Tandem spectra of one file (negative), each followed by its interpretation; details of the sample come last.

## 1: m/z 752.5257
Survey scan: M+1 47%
> 59.0128 5.9
> 60.9329 4.3
> 60.9359 4.2
> 78.9579 8.3
> 122.0015 3.3
> 140.0107 10.1
> 196.0383 6.2 <C5H11NO5P->
> 259.2428 10.8
> 269.2493 72.4 <C17H33O2->
> 303.2334 100.0 <C20H31O2->
> 464.1795 3.3
> 508.7871 3.6
> 701.4297 5.3
Interpretation: Lipid: PE 17:0_20:4 (C42H76NO8P, [M-H]-). RT = 10.5 min

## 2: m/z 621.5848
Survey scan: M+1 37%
> 60.9353 5.2
> 221.7889 1.8
> 354.4220 1.8
> 491.8440 1.8
> 508.1295 1.9
> 559.5836 13.1 <C39H75O->
> 603.5746 28.6 <C40H75O3->
> 621.5847 100.0 <C40H77O4- precursor>
Interpretation: Composition C40H77O4-; not identified further. Class: Fatty Acyls. (p = 0.94). RT = 10.5 min

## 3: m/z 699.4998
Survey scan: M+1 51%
> 60.9276 4.7
> 78.9581 5.6
> 125.0002 5.0
> 181.0274 3.7
> 253.2184 3.6
> 255.2335 59.5 <C16H31O2->
> 279.2335 100.0 <C18H31O2->
> 281.2496 9.4 <C18H33O2->
Interpretation: C39H72O8P-; most likely C39H73O8P as [M-H]-. No structure assigned. Class: Glycerophospholipids. (p = 0.98). RT = 9.9 min.
Candidates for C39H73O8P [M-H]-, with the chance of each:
- CCCCCC=CCC=CCCCCCCCC(=O)OCC(COP(=O)(O)OCC)OC(=O)CCCCCCCCCCCCCCC (30%)
- 1-palmitoyl-2-linoleoyl-glycero-3-phosphoethanol, CCCCCC=CCC=CCCCCCCCC(=O)OC(COC(=O)CCCCCCCCCCCCCCC)COP(=O)(O)OCC (29%)
- CCCCC=CCC=CCCCCCCCC(=O)OC(COC(=O)CCCCCCCCCCCCCCCC)COP(=O)(O)OCC (6%)
- CCCCCC=CCC=CCCCCCCCC(=O)OC(COC(=O)C(C)CCCCCCCCCCCCC)COP(=O)(O)OCC (5%)
- not listed (30%)

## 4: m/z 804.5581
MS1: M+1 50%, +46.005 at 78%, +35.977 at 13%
> 59.0130 4.4
> 60.9337 6.9
> 78.9582 13.4
> 168.0434 10.7 <C4H11NO4P->
> 224.0703 9.1 <C7H15NO5P->
> 229.1964 6.6 <C17H25->
> 253.2195 3.7
> 254.2211 5.6
> 255.2299 3.5
> 267.2354 3.4
> 269.2494 100.0 <C17H33O2->
> 269.2818 5.8
> 281.2500 3.2
> 282.2546 4.2
> 283.2433 20.3 <C21H31->
> 327.2337 39.1
> 494.3270 7.1
> 703.1287 6.1
Interpretation: C46H79NO8P-; most likely C46H80NO8P as [M-H]-. No structure assigned. Class: Glycerophospholipids. (p = 0.91). RT = 9.8 min

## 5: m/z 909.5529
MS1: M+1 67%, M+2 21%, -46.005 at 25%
> 78.9582 53.1
> 89.9319 10.2
> 96.9687 16.1
> 101.9033 10.2
> 152.9953 36.4
> 223.0006 16.7
> 241.0115 92.6
> 283.2663 100.0 <C18H35O2->
> 327.2335 27.1
> 419.2589 15.2
> 701.9246 15.6
> 909.5481 37.6 <C49H82O13P- precursor>
Interpretation: Head-group and chain ions give phosphatidylinositol: PI 18:0_22:6, C49H83O13P, [M-H]-. RT = 9.9 min

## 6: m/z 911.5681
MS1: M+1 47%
> 78.9580 55.4
> 96.9690 15.8
> 100.9330 11.4
> 115.9205 9.3
> 152.9958 37.8 <C3H6O5P->
> 177.8102 10.5
> 223.0010 15.4
> 240.8825 9.1
> 241.0129 67.6 <C6H10O8P->
> 259.0219 12.4
> 283.2652 100.0 <C18H35O2->
> 285.2606 17.0 <C21H33->
> 329.2501 43.7 <C22H33O2->
> 419.2577 15.9 <C21H40O6P->
> 581.3032 11.3
> 831.5641 9.6
> 867.9672 9.5
> 911.5712 35.1 <C49H84O13P- precursor>
Interpretation: Head-group and chain ions give phosphatidylinositol: PI 18:0_22:5, C49H85O13P, [M-H]-. Double-bond positions are not determined. RT = 10.3 min

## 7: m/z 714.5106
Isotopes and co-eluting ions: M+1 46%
> 60.9342 3.2
> 78.9581 4.0
> 140.0114 4.7
> 196.0379 3.8
> 255.2334 46.9 <C16H31O2->
> 279.2336 100.0 <C18H31O2->
> 452.2764 3.3
Interpretation: Lipid: PE 16:0_18:2 (C39H74NO8P, [M-H]-). RT = 10.3 min

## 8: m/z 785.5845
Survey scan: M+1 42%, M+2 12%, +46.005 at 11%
> 60.9311 3.7
> 60.9345 8.3
> 78.9581 100.0
> 96.9686 4.6
> 168.0428 76.4 <C8H8O4-•>
> 646.4419 3.0
> 701.8752 4.4
> 725.5610 46.4 <C41H78N2O6P->
> 741.2537 3.5
Interpretation: The ion is best explained as C43H82N2O8P-. RT = 10.2 min

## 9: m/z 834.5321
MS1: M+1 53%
> 60.9360 4.3
> 78.9580 25.1
> 96.9688 4.2
> 152.9953 49.0
> 173.1354 3.4
> 283.2651 100.0 <C18H35O2->
> 327.2336 6.0
> 419.2596 18.0
> 435.1441 3.1
> 437.2664 8.6
> 538.1163 3.2
Interpretation: C46H77NO10P-; most likely C46H78NO10P as [M-H]-. No structure assigned. Class: Glycerophospholipids. (p = 0.98). RT = 10.4 min

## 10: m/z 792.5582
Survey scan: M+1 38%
> 59.0129 8.7
> 60.9317 7.0
> 60.9348 9.4
> 78.9580 14.0
> 168.0433 11.5 <C4H11NO4P->
> 224.0694 7.1 <C7H15NO5P->
> 241.2169 6.0
> 255.2336 100.0 <C16H31O2->
> 256.2385 6.1
> 279.2334 6.2 <C18H31O2->
> 281.2510 6.3 <C18H33O2->
> 282.2526 7.8
> 283.2669 6.2 <C18H35O2->
> 285.2588 24.1 <C21H33->
> 329.2495 80.5 <C22H33O2->
> 480.3091 8.7 <C23H47NO7P->
> 491.5152 5.4
> 702.1909 6.9
Interpretation: C45H79NO8P-; most likely C45H80NO8P as [M-H]-. No structure assigned. Class: Glycerophospholipids. (p = 0.96). RT = 10.2 min.
Candidates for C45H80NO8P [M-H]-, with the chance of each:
- PE-NMe2(16:0/22:5(4Z,7Z,10Z,13Z,16Z)), CCCCCC=CCC=CCC=CCC=CCC=CCCC(=O)OC(COC(=O)CCCCCCCCCCCCCCC)COP(=O)(O)OCCN(C)C (21%)
- PE-NMe2(22:5(4Z,7Z,10Z,13Z,16Z)/16:0), CCCCCC=CCC=CCC=CCC=CCC=CCCC(=O)OCC(COP(=O)(O)OCCN(C)C)OC(=O)CCCCCCCCCCCCCCC (15%)
- PE-NMe2(20:4(5Z,8Z,11Z,14Z)/18:1(11Z)), CCCCCC=CCC=CCC=CCC=CCCCC(=O)OCC(COP(=O)(O)OCCN(C)C)OC(=O)CCCCCCCCCC=CCCCCCC (6%)
- PE-NMe2(18:1(9Z)/20:4(8Z,11Z,14Z,17Z)), CCC=CCC=CCC=CCC=CCCCCCCC(=O)OC(COC(=O)CCCCCCCC=CCCCCCCCC)COP(=O)(O)OCCN(C)C (4%)
- not listed (54%)

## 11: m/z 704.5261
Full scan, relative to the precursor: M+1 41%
> 78.9580 5.6
> 168.0429 5.2 <C4H11NO4P->
> 227.2026 3.5
> 241.2176 100.0 <C15H29O2->
> 255.2334 86.4 <C16H31O2->
Interpretation: C38H75NO8P-; most likely C38H76NO8P as [M-H]-. No structure assigned. Class: Glycerophospholipids. (p = 0.99). RT = 10.3 min.
Candidates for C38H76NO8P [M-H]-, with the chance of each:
- PE-NMe2(16:0/15:0), CCCCCCCCCCCCCCCC(=O)OCC(COP(=O)(O)OCCN(C)C)OC(=O)CCCCCCCCCCCCCC (13%)
- not listed (87%)

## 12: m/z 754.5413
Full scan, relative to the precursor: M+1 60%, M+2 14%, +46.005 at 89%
> 60.9263 4.2
> 78.9580 12.4
> 168.0431 7.9 <C4H11NO4P->
> 224.0696 6.2 <C7H15NO5P->
> 265.2179 20.4 <C17H29O2->
> 267.2334 55.9 <C17H31O2->
> 269.2493 74.6 <C17H33O2->
> 277.2179 100.0 <C18H29O2->
> 279.2336 64.1 <C18H31O2->
> 281.2495 16.7 <C18H33O2->
> 702.5139 3.1
> 754.5400 4.1 <C42H77NO8P- precursor>
Interpretation: C42H77NO8P-; most likely C42H78NO8P as [M-H]-. No structure assigned. Class: Glycerophospholipids. (p = 0.95). RT = 9.7 min

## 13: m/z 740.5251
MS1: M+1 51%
> 78.9580 4.4
> 140.0115 6.0 <C2H7NO4P->
> 196.0381 3.7
> 241.2181 3.9
> 279.2337 100.0 <C18H31O2->
> 281.2492 55.3 <C18H33O2->
> 288.2938 8.8
Interpretation: Fragments are those of a phosphatidylethanolamine. Mass fits PE 18:1_18:2, C41H76NO8P, as [M-H]-. Double-bond positions are not determined. RT = 10.2 min

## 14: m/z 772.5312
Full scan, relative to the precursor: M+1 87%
> 56.9714 12.5
> 59.0131 15.0
> 60.9319 16.1
> 60.9350 29.2
> 78.9582 37.9
> 140.0116 24.1 <C2H7NO4P->
> 196.0383 22.1 <C5H11NO5P->
> 216.9529 12.7
> 229.1978 18.4 <C17H25->
> 229.9778 11.7
> 279.2357 14.0
> 283.2433 68.5 <C21H31->
> 320.1202 13.1 <C17H21O4P-•>
> 327.2334 100.0
> 349.1403 16.6
> 444.2907 15.5 <C23H43NO5P->
> 462.3011 32.6
> 702.2682 23.8
Interpretation: C45H75NO7P-; most likely C45H76NO7P as [M-H]-. No structure assigned. Class: Glycerophospholipids. (p = 0.95). RT = 10.3 min

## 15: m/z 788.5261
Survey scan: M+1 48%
> 58.0571 3.5
> 59.0128 6.5
> 60.9323 11.7
> 78.9580 14.9
> 140.0114 15.8 <C2H7NO4P->
> 196.0387 9.7 <C5H11NO5P->
> 281.2490 100.0 <C18H33O2->
> 283.2431 26.2 <C21H31->
> 327.2331 39.3
> 478.2964 8.0
> 701.4429 8.8
Interpretation: [M-H]- of PE 18:1_22:6, C45H76NO8P (rule-based lipid annotation). RT = 9.9 min

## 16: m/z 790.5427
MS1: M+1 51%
> 59.0130 7.9
> 60.9331 7.6
> 78.9582 16.8
> 140.0113 12.0 <C6H4O4-•>
> 196.0383 12.6 <C5H11NO5P->
> 231.2128 7.4 <C17H27->
> 241.2185 11.4 <C15H29O2->
> 253.2182 8.5 <C16H29O2->
> 255.2335 53.1 <C16H31O2->
> 267.2337 64.6 <C17H31O2->
> 281.2493 100.0 <C18H33O2->
> 281.2841 7.3
> 285.2598 16.4 <C21H33->
> 329.2495 62.1 <C22H33O2->
> 531.8472 5.0
> 655.9999 5.0
> 702.0128 9.6
> 730.5336 4.8
Interpretation: phosphatidylethanolamine; PE 18:1_22:5; C45H78NO8P; [M-H]-. Chain lengths come from the fragments; sn-positions and double-bond positions are open. RT = 10.4 min

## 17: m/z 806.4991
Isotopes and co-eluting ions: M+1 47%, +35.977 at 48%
> 60.9321 25.2
> 78.9580 36.7
> 140.0104 10.3
> 152.9952 40.0
> 255.2333 74.3 <C16H31O2->
> 272.8730 8.8
> 277.2167 100.0 <C16H30NaO2->
> 281.2494 49.7 <C18H33O2->
> 349.2775 23.7 <C22H37O3->
> 391.2252 11.9
> 409.2327 11.3
> 513.7832 8.3
> 701.8397 18.3
> 721.0001 8.9
> 741.4191 8.7
Interpretation: [M-H+HCOONa]- of PE 36:4, C41H74NO8P. This ion alone may not settle the call. (p = 0.90). RT = 9.7 min

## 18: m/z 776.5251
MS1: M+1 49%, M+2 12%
> 59.0129 6.7
> 60.9322 9.7
> 60.9352 4.6
> 78.9581 9.0
> 140.0110 13.2
> 196.0373 9.2
> 229.1967 6.1 <C17H25->
> 232.0368 4.4
> 253.2182 11.2 <C16H29O2->
> 255.2334 7.1 <C16H31O2->
> 269.2495 100.0 <C17H33O2->
> 274.2272 4.3
> 283.2441 27.6 <C21H31->
> 301.7017 12.7
> 327.2328 44.5
> 466.2955 10.0 <C22H45NO7P->
> 702.0520 5.5
Interpretation: Fragments are those of a phosphatidylethanolamine. Mass fits PE 17:0_22:6, C44H76NO8P, as [M-H]-. RT = 10.2 min

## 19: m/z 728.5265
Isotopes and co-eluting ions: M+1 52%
> 60.9343 3.1
> 78.9582 7.9
> 140.0111 6.5
> 196.0379 3.6
> 255.2334 34.2 <C16H31O2->
> 267.2335 39.8 <C17H31O2->
> 269.2492 36.8 <C17H33O2->
> 279.2336 100.0 <C18H31O2->
> 281.2492 31.4 <C18H33O2->
Interpretation: Lipid: PE 35:2 (C40H76NO8P, [M-H]-). Only the total of carbons and double bonds is known. RT = 10.5 min

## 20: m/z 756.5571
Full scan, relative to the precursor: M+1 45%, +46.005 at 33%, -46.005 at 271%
> 78.9580 6.0
> 168.0426 5.6
> 224.0691 3.6
> 267.2336 14.6 <C17H31O2->
> 269.2493 52.9 <C17H33O2->
> 279.2335 100.0 <C18H31O2->
> 281.2494 20.5 <C18H33O2->
Interpretation: Composition C42H79NO8P-; not identified further. Class: Glycerophospholipids. (p = 0.99). RT = 10.4 min

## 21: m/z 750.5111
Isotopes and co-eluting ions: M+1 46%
> 59.0130 10.8
> 60.9331 10.5
> 66.0345 5.1 <C4H4N->
> 78.9582 41.5
> 121.1011 5.2
> 140.0116 14.7 <C2H7NO4P->
> 168.0432 20.9 <C4H11NO4P->
> 196.0380 8.9 <C5H11NO5P->
> 224.0011 5.0
> 227.2012 46.2
> 241.2183 9.5 <C15H29O2->
> 255.2343 36.1 <C16H31O2->
> 257.2285 22.9 <C19H29->
> 269.2495 100.0 <C17H33O2->
> 301.2183 93.2 <C20H29O2->
> 329.2515 7.2 <C22H33O2->
> 466.2952 6.3 <C22H45NO7P->
> 690.5528 8.7
Interpretation: PE 17:0_20:5, C42H74NO8P, [M-H]-; phosphatidylethanolamine by its class-specific fragments. Double-bond positions are not determined. RT = 9.9 min

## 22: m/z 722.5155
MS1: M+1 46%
> 59.0129 6.9
> 60.9343 3.9
> 78.9580 15.3
> 140.0113 7.3
> 196.0380 6.0 <C5H11NO5P->
> 239.2390 4.1 <C16H31O->
> 259.2440 9.2 <C19H31->
> 301.7038 4.7
> 303.2336 100.0 <C20H31O2->
> 418.2742 4.8 <C21H41NO5P->
> 436.2846 13.5 <C21H43NO6P->
Interpretation: C41H73NO7P-; most likely C41H74NO7P as [M-H]-. No structure assigned. Class: Glycerophospholipids. (p = 0.99). RT = 10.5 min

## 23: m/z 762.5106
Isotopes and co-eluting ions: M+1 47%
> 59.0129 11.7
> 60.9325 17.1
> 78.9581 12.2
> 140.0109 10.6
> 188.0824 5.8
> 196.0378 8.1
> 224.8227 6.6
> 255.2335 100.0 <C16H31O2->
> 283.2444 27.0 <C21H31->
> 301.7064 9.3
> 327.2324 40.7 <C15H36O5P->
> 332.2052 5.6
> 452.2812 8.8
> 701.9413 7.6
Interpretation: phosphatidylethanolamine; PE 16:0_22:6; C43H74NO8P; [M-H]-. RT = 9.9 min

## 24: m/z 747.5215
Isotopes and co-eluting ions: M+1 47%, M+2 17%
> 78.9581 11.1
> 152.9954 12.3
> 168.0431 4.0
> 171.0064 3.4
> 255.2335 40.4 <C16H31O2->
> 281.2492 100.0 <C18H33O2->
> 687.5437 4.9
> 747.5187 9.0 <C40H76O10P- precursor>
Interpretation: [M-H]- of PG 16:0_18:1, C40H77O10P (rule-based lipid annotation). Double-bond positions are not determined. RT = 10.1 min

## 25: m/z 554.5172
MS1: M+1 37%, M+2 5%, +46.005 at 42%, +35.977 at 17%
> 60.9327 9.6
> 225.2223 9.6 <C15H29O->
> 237.2229 9.9 <C16H29O->
> 239.2405 6.3
> 243.3048 4.4
> 253.2213 4.6
> 254.2494 44.7 <C16H32NO->
> 255.2334 92.0 <C16H31O2->
> 267.2337 89.5 <C17H31O2->
> 268.2650 9.5 <C17H34NO->
> 280.2647 32.6 <C18H34NO->
> 292.2631 4.8
> 296.2603 56.3 <C18H34NO2->
> 298.2756 100.0 <C18H36NO2->
> 301.7059 13.8
> 310.2761 75.7 <C19H36NO2->
> 518.4988 11.3 <C34H64NO2->
> 554.5162 45.6 <C34H68NO4- precursor>
Interpretation: Composition C34H68NO4-; not identified further. Class: Sphingolipids. (p = 0.99). RT = 10.2 min

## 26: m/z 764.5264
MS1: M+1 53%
> 59.0127 5.9
> 60.9318 7.0
> 60.9349 9.5
> 78.9579 15.0
> 140.0114 16.2 <C6H4O4-•>
> 190.1699 4.7
> 196.0376 11.4 <C9H8O5-•>
> 203.1807 6.1 <C15H23->
> 241.2176 93.2 <C15H29O2->
> 255.2338 73.0 <C16H31O2->
> 257.2277 19.0 <C19H29->
> 281.2488 5.5 <C18H33O2->
> 283.2650 100.0 <C18H35O2->
> 301.2180 76.1 <C20H29O2->
> 303.2343 8.6 <C20H31O2->
> 556.1119 4.9
> 701.3541 7.8
> 704.5245 8.7
Interpretation: Lipid: PE 18:0_20:5 (C43H76NO8P, [M-H]-). RT = 10.3 min

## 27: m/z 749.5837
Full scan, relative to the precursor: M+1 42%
> 60.9304 10.0
> 78.9581 100.0
> 168.0427 94.6 <C8H8O4-•>
> 189.9358 3.5
> 255.2333 4.1 <C16H31O2->
> 270.1447 3.4
> 282.2536 4.5
> 328.2376 7.6
> 329.2409 4.7
> 406.6893 3.9
> 419.7384 3.5
> 419.9042 3.5
> 434.2864 3.8
> 689.5605 59.1 <C38H78N2O6P->
Interpretation: Fragments are those of a sphingomyelin. Mass fits SM 34:0;O2, C39H81N2O6P, as [M+HCOO]-. Only the total of carbons and double bonds is known. RT = 10.2 min

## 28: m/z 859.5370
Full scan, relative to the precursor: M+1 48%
> 60.9291 12.9
> 78.9581 35.4
> 96.9687 13.9
> 100.9320 5.5
> 128.8293 4.1
> 128.8745 4.3
> 152.9955 32.1 <C3H6O5P->
> 223.0006 13.0
> 241.0122 53.8 <C6H10O8P->
> 277.2184 73.1 <C18H29O2->
> 283.2649 100.0 <C18H35O2->
> 297.0409 5.8
> 419.2597 8.7
> 581.3088 12.4
> 702.4133 8.2
> 859.5344 32.8 <C45H80O13P- precursor>
Interpretation: PI 18:0_18:3, C45H81O13P, [M-H]-; phosphatidylinositol by its class-specific fragments. Double-bond positions are not determined. RT = 9.7 min

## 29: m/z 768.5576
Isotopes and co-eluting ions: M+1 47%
> 78.9582 4.7
> 168.0424 5.8
> 224.0707 3.1
> 279.2336 100.0 <C18H31O2->
> 281.2494 87.9 <C18H33O2->
Interpretation: C43H79NO8P-; most likely C43H80NO8P as [M-H]-. No structure assigned. Class: Glycerophospholipids. (p = 0.99). RT = 10.0 min.
Candidates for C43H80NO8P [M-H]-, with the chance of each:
- PE-NMe2(18:2(9Z,12Z)/18:1(9Z)), CCCCCC=CCC=CCCCCCCCC(=O)OCC(COP(=O)(O)OCCN(C)C)OC(=O)CCCCCCCC=CCCCCCCCC (14%)
- PE-NMe2(18:1(9Z)/18:2(9Z,12Z)), CCCCCC=CCC=CCCCCCCCC(=O)OC(COC(=O)CCCCCCCC=CCCCCCCCC)COP(=O)(O)OCCN(C)C (3%)
- not listed (83%)

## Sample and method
Organism: Danio rerio
MS platform: Thermo Q Exactive HF-X Orbitrap
Genotype: tango2 mutant
Method: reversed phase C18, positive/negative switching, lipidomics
Material: muscle
Time: 4 weeks
This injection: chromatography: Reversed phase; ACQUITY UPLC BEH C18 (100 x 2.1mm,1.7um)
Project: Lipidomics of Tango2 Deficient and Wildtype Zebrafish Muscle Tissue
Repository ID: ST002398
